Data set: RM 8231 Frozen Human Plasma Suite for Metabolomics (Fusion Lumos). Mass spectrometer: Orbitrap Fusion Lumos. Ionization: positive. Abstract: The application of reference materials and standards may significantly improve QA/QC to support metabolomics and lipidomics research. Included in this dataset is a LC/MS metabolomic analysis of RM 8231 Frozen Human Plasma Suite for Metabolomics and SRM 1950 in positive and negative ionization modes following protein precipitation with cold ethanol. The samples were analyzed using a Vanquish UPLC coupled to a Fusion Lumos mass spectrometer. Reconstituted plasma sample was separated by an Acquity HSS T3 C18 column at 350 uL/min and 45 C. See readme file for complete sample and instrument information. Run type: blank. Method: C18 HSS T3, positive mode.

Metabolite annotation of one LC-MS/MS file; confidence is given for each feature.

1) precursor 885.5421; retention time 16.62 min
OTHER PEAKS [below 20%]:
57.0694 [C4H9+],67.0536 [C5H7+],69.0692 [C5H9+],71.0849 [C5H11+],81.0692 [C6H9+],95.0846 [C7H11+],109.1002 [C8H13+],203.0512 [C6H12NaO6+],265.0077,283.0528,603.5334
MAIN PEAKS [above 20% of base peak]:
283.0176 [C6H13NaO9P+]
ID: Ion C45H83NaO13P+, likely [M+Na]+ of C45H83O13P; structure open.

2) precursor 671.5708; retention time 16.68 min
OTHER PEAKS [below 20%]:
81.0690 [C6H9+],95.0844,109.1000,135.1155,147.1155,149.1315,161.1309 [C12H17+],175.1468,369.3497 [C27H45+]
MAIN PEAKS [above 20% of base peak]:
303.2278 [C18H32NaO2+],671.5707 [C45H76NaO2+ (precursor)]
ID: Tentative: CE 18:2 (C45H76O2, [M+Na]+). (cholesteryl ester)

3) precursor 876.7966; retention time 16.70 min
OTHER PEAKS [below 20%]:
85.1005 [C6H13+]
MAIN PEAKS [above 20% of base peak]:
55.0538 [C4H7+],57.0694 [C4H9+],67.0537 [C5H7+],69.0693 [C5H9+],71.0849 [C5H11+],81.0692 [C6H9+],83.0848 [C6H11+],95.0848 [C7H11+],97.1004 [C7H13+],109.1003 [C8H13+],184.0723 [C9H12O4+•],577.5179,603.5327 [C39H71O4+]
ID: Formula only (level 4): ion C55H106NO6+; adduct uncertain.

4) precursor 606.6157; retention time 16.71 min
OTHER PEAKS [below 20%]:
55.0537 [C4H7+],57.0693 [C4H9+],67.0535 [C5H7+],69.0692 [C5H9+],71.0848 [C5H11+],81.0690 [C6H9+],83.0847 [C6H11+],95.0846 [C7H11+],97.1003 [C7H13+],109.1002 [C8H13+],284.2930 [C18H38NO+],588.6057 [C40H78NO+ loss of H2O]
MAIN PEAKS [above 20% of base peak]:
266.2828 [C18H36N+],340.3558 [C22H46NO+]
ID: Composition C40H80NO2+; not identified further.

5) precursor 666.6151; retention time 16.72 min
OTHER PEAKS [below 20%]:
69.0694 [C5H9+],95.9407,341.3022,439.2653
MAIN PEAKS [above 20% of base peak]:
57.0693 [C4H9+],81.0692 [C6H9+],83.0846 [C6H11+],95.0848 [C7H11+],109.1005 [C8H13+],135.1162 [C10H15+],147.1152 [C11H15+],149.1307 [C11H17+],161.1315 [C12H17+],369.3506
ID: Level 3: CE 18:2 | C45H76O2 | [M+NH4]+.

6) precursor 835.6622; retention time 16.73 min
OTHER PEAKS [below 20%]:
67.0535 [C5H7+],71.0848 [C5H11+],79.0534 [C6H7+],81.0690 [C6H9+],91.0534 [C7H7+],207.9966 [C3H8NNaO6P+],776.5895 [C44H84NNaO6P+ loss of C3H9N]
MAIN PEAKS [above 20% of base peak]:
57.0693 [C4H9+],86.0955 [C5H12N+],95.0845 [C7H11+],146.9805 [C2H5NaO4P+],184.0721,651.5312 [C39H74NO4P+•],652.5955
ID: Composition C47H93N2NaO6P+; not identified further. Likely class: Sphingolipids.

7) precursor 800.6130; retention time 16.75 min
OTHER PEAKS [below 20%]:
86.0956 [C5H12N+],124.9989 [C2H6O4P+],185.0757
MAIN PEAKS [above 20% of base peak]:
184.0724 [C5H15NO4P+]
ID: Composition C45H87NO8P+; not identified further. Likely class: Glycerophospholipids.

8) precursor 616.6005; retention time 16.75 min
OTHER PEAKS [below 20%]:
238.2516 [C16H32N+],268.2625 [C17H34NO+]
MAIN PEAKS [above 20% of base peak]:
250.2518 [C17H32N+],264.2675 [C18H34N+]
ID: Ion C41H78NO2+, likely [M+H-H2O]+ of C41H79NO3; structure open. Likely class: Sphingolipids.

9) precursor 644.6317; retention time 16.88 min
OTHER PEAKS [below 20%]:
95.0847 [C7H11+],266.2833 [C18H36N+],287.2356 [C20H31O+],296.2937 [C19H38NO+]
MAIN PEAKS [above 20% of base peak]:
278.2828 [C19H36N+]
ID: Ion C43H82NO2+, likely [M+H-H2O]+ of C43H83NO3; structure open. Likely class: Sphingolipids.

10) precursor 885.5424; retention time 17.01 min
OTHER PEAKS [below 20%]:
57.0693 [C4H9+],67.0538 [C5H7+],71.0849 [C5H11+],81.0690 [C6H9+],95.0847 [C7H11+],109.0999 [C8H13+],265.0065 [C6H11NaO8P+],603.5306 [C39H71O4+],629.4717
MAIN PEAKS [above 20% of base peak]:
283.0175 [C6H13NaO9P+],335.2173 [C18H32NaO4+]
ID: Ion C45H83NaO13P+, likely [M+Na]+ of C45H83O13P; structure open. Likely class: Glycerophospholipids.

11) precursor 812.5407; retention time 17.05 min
OTHER PEAKS [below 20%]:
86.0957 [C5H12N+],124.9989 [C2H6O4P+],185.0757
MAIN PEAKS [above 20% of base peak]:
184.0724 [C5H15NO4P+]
ID: Composition C44H79NO10P+; not identified further. Likely class: Glycerophospholipids.

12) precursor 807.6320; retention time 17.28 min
OTHER PEAKS [below 20%]:
57.0696 [C4H9+],71.0726,81.0694 [C6H9+],95.0851 [C7H11+],104.1065 [C5H14NO+],146.9812 [C2H5NaO4P+],198.9672,624.5656
MAIN PEAKS [above 20% of base peak]:
86.0959 [C5H12N+],124.9993,163.0149,184.0726,504.3428 [C26H51NO6P+],506.3586 [C26H53NO6P+]
ID: Ion C45H89N2NaO6P+, likely [M+Na]+ of C45H89N2O6P; structure open.

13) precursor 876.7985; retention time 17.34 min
MAIN PEAKS [above 20% of base peak]:
57.0694 [C4H9+],67.0536 [C5H7+],69.0693 [C5H9+],71.0849 [C5H11+],81.0692 [C6H9+],83.0849 [C6H11+],95.0847 [C7H11+],97.1003 [C7H13+],104.1061,109.1003 [C8H13+],437.2709,575.5005 [C37H67O4+],577.5161 [C37H69O4+],597.4816
ID: Composition C55H106NO6+; not identified further. Likely class: Glycerolipids.
